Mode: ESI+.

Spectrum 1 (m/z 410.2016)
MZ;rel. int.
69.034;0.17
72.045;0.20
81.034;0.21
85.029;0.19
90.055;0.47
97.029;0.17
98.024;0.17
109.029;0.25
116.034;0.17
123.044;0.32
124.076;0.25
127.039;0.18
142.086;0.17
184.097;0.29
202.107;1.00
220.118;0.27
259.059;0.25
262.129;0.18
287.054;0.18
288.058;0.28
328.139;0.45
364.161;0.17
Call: C17H32NO10+; most likely C17H31NO10 as [M+H]+. No structure assigned. CE 27.5.

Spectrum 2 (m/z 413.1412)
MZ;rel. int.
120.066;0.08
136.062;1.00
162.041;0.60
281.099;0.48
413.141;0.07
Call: N6-Threonylcarbamoyladenosine, C15H20N6O8, [M+H]+, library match (level 2). SMILES c1nc2c(NC(=O)NC(C(=O)O)C(C)O)ncnc2n1C1OC(CO)C(O)C1O. CE 27.5.

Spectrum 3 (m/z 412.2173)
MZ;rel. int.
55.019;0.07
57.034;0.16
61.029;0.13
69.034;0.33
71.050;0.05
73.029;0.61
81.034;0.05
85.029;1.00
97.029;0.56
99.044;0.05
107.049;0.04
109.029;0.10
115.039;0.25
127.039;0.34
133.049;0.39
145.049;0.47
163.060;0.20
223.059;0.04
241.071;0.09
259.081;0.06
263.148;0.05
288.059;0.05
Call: 3-Hexenylvicianoside, CCC=CCCOC1OC(COC2OCC(O)C(O)C2O)C(O)C(O)C1O or a close isomer (C17H30O10, [M+NH4]+). CE 27.5.
Chance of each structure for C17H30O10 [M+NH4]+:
  3-Hexenylvicianoside, CCC=CCCOC1OC(COC2OCC(O)C(O)C2O)C(O)C(O)C1O, p=21%
  other, p=79%

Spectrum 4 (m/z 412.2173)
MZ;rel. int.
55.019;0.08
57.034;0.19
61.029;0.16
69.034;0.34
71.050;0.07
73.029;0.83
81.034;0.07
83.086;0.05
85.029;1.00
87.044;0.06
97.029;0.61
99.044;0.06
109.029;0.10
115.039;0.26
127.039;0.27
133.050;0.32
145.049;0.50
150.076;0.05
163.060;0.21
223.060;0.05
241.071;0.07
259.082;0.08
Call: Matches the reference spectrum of 3-Hexenylvicianoside. Formula C17H30O10, ion [M+NH4]+, structure CCC=CCCOC1OC(COC2OCC(O)C(O)C2O)C(O)C(O)C1O. A positional isomer or stereoisomer could give the same spectrum. CE 27.5.

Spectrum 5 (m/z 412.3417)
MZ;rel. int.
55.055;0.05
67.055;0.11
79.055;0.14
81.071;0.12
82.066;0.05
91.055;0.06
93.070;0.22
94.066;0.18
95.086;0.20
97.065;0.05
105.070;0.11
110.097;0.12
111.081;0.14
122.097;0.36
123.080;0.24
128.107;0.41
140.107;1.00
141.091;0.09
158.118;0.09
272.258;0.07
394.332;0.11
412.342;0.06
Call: Ion formula C24H46NO4+; adduct and structure open. CE 27.5.

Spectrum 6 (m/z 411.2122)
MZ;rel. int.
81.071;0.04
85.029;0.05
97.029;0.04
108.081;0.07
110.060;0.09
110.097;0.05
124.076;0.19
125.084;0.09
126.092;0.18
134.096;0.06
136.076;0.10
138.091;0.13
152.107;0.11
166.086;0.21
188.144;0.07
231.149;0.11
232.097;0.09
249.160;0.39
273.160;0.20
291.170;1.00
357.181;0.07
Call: C20H31N2O7+; most likely C20H30N2O7 as [M+H]+. No structure assigned. CE 27.5.

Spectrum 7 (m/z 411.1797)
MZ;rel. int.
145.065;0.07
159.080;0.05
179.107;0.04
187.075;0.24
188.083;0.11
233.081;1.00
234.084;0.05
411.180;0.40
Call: Tentative composition C24H27O6+. CE 27.5.

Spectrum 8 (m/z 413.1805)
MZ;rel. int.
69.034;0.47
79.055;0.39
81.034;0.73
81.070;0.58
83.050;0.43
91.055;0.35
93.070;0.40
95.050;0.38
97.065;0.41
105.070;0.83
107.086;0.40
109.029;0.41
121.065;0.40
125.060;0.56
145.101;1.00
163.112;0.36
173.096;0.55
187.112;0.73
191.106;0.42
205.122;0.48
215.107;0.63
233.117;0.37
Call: Ion formula C20H29O9+; adduct and structure open. CE 27.5.

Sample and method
Source given for the study: Cinnamomum camphora
Instrument: Q Exactive
Dataset: Reference metabolome of Cinnamomum camphora, several tissues, redundant spectra removed
